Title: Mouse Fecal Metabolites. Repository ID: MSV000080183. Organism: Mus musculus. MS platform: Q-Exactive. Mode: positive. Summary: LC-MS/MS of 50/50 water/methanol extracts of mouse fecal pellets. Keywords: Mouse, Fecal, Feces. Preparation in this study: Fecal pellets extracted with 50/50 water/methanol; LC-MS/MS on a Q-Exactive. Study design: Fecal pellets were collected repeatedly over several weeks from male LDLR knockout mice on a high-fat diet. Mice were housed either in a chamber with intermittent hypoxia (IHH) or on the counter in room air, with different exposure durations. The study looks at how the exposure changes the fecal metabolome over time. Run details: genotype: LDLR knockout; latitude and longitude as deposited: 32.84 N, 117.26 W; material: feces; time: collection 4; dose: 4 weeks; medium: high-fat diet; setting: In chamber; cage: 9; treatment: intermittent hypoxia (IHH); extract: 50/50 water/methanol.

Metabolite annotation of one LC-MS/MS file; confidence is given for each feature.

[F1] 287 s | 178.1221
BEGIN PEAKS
57.034/1
58.066/21 <C3H8N+>
81.071/1
88.022/7
91.054/15 <C7H7+ loss of C4H9NO>
95.087/3 <C7H11+ loss of C4H5NO>
119.049/50 <C8H7O+ loss of C3H9N>
119.086/1
120.054/5
120.082/1
121.102/1
133.103/1
155.977/4
178.123/100 <C11H16NO+ (precursor)>
END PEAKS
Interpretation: Ion formula C11H16NO+; adduct and structure open.
Ranked candidates for C11H16NO [M]+: (3-formylphenyl)methyl-trimethylazanium, C[N+](C)(C)Cc1cccc(C=O)c1: 0.28; (2-formylphenyl)methyl-trimethylazanium, C[N+](C)(C)Cc1ccccc1C=O: 0.27; trimethyl(phenacyl)azanium, C[N+](C)(C)CC(=O)c1ccccc1: 0.16; (4-formylphenyl)methyl-trimethylazanium, C[N+](C)(C)Cc1ccc(C=O)cc1: 0.04; something else: 0.25

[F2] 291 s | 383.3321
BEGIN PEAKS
81.070/100 <C6H9+>
95.085/61 <C7H11+>
107.086/39 <C8H11+>
109.101/50 <C8H13+>
121.101/35 <C9H13+>
133.101/46 <C10H13+>
135.117/33 <C10H15+>
145.101/61 <C11H13+>
147.117/44 <C11H15+>
159.117/72 <C12H15+>
161.132/39 <C12H17+>
173.132/36 <C13H17+>
367.299/45 <C26H39O+ loss of CH4>
383.331/88 <C27H43O+ (precursor)>
END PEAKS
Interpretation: Ion formula C27H43O+; adduct and structure open.

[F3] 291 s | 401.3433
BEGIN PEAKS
81.070/100 <C6H9+>
93.070/27 <C7H9+>
95.085/49 <C7H11+>
107.085/28 <C8H11+>
109.101/32 <C8H13+>
121.101/50 <C9H13+>
126.022/68
135.117/36 <C10H15+>
159.117/30 <C12H15+>
255.210/65 <C19H27+>
273.221/31 <C19H29O+>
277.216/94 <C18H29O2+>
383.258/38
401.342/40 <C27H45O2+ (precursor)>
END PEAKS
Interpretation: Ion formula C27H45O2+; adduct and structure open.
Ranked candidates for C27H44O2 [M+H]+: 22-ketocholesterol, CC(C)CCC(=O)C(C)C1CCC2C3CC=C4CC(O)CCC4(C)C3CCC12C: 0.08; CC(C)CCC(=O)C(C)C1CCC2C3CC=C4CC(C)(O)CCC4C3CCC12C: 0.07; something else: 0.85

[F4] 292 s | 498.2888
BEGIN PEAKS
126.022/54 <C2H8NO3S+>
159.117/7 <C12H15+>
165.091/100 <C10H13O2+>
166.094/11
208.064/12 <C7H14NO4S+>
209.132/13 <C16H17+>
213.163/7 <C16H21+>
227.143/12 <C16H19O+>
319.241/15 <C24H31+>
337.252/29 <C24H33O+>
338.255/8
346.204/9 <C17H32NO4S+>
462.267/33 <C26H40NO4S+ loss of 2 H2O>
463.270/11
END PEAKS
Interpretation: Ion formula C26H44NO6S+; adduct and structure open. Class: Prenol lipids.

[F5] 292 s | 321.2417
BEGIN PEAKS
67.055/8 <C5H7+>
81.070/9 <C6H9+>
85.101/5 <C6H13+>
95.085/13 <C7H11+>
105.070/6 <C8H9+>
113.096/5 <C7H13O+>
123.080/8 <C8H11O+>
131.086/5 <C10H11+>
133.101/5 <C10H13+>
157.103/5
165.091/100 <C10H13O2+>
166.094/13
175.112/5 <C12H15O+>
303.236/9
END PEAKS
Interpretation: Ion formula C20H33O3+; adduct and structure open.

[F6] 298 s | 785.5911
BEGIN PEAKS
81.070/10 <C6H9+>
95.085/8 <C7H11+>
121.101/7 <C9H13+>
135.117/13 <C10H15+>
147.117/9 <C11H15+>
149.132/9 <C11H17+>
161.132/12 <C12H17+>
175.148/9 <C13H19+>
195.138/8 <C12H19O2+>
215.179/10 <C16H23+>
221.153/7 <C14H21O2+>
339.268/10 <C24H35O+>
357.278/100 <C24H37O2+>
358.281/27
END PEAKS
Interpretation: Ion formula C48H81O8+; adduct and structure open.
Ranked candidates for C24H40O4 [2M+H]+: Hyodeoxycholic acid, CC(CCC(=O)O)C1CCC2C3CC(O)C4CC(O)CCC4(C)C3CCC12C: 0.30; ChenoDeoxyCholic acid, CC(CCC(=O)O)C1CCC2C3C(O)CC4CC(O)CCC4(C)C3CCC12C: 0.12; CC(CCC(=O)O)C1CCC2C3CCC4CC(O)CCC4(C)C3C(O)CC12C: 0.04; something else: 0.54

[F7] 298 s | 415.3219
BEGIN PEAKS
81.070/6 <C6H9+>
95.085/8 <C7H11+>
107.085/6 <C8H11+>
109.101/5 <C8H13+>
119.086/100 <C9H11+>
120.089/12
121.101/5 <C9H13+>
135.081/6 <C9H11O+>
135.117/6 <C10H15+>
147.117/4 <C11H15+>
161.132/5 <C12H17+>
215.179/5 <C16H23+>
357.278/5 <C24H37O2+ loss of C3H6O>
415.328/11
END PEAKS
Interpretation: Ion formula C27H43O3+; adduct and structure open. Class: Steroids and steroid derivatives.

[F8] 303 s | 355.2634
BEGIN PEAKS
81.070/98 <C6H9+>
93.070/44 <C7H9+>
95.085/100 <C7H11+>
107.085/75 <C8H11+>
109.101/81 <C8H13+>
119.085/48 <C9H11+>
121.101/70 <C9H13+>
133.101/53 <C10H13+>
135.117/91 <C10H15+>
147.117/63 <C11H15+>
149.132/64 <C11H17+>
161.132/62 <C12H17+>
175.148/45 <C13H19+>
215.179/68 <C16H23+>
END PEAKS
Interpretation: Ion formula C24H35O2+; adduct and structure open.
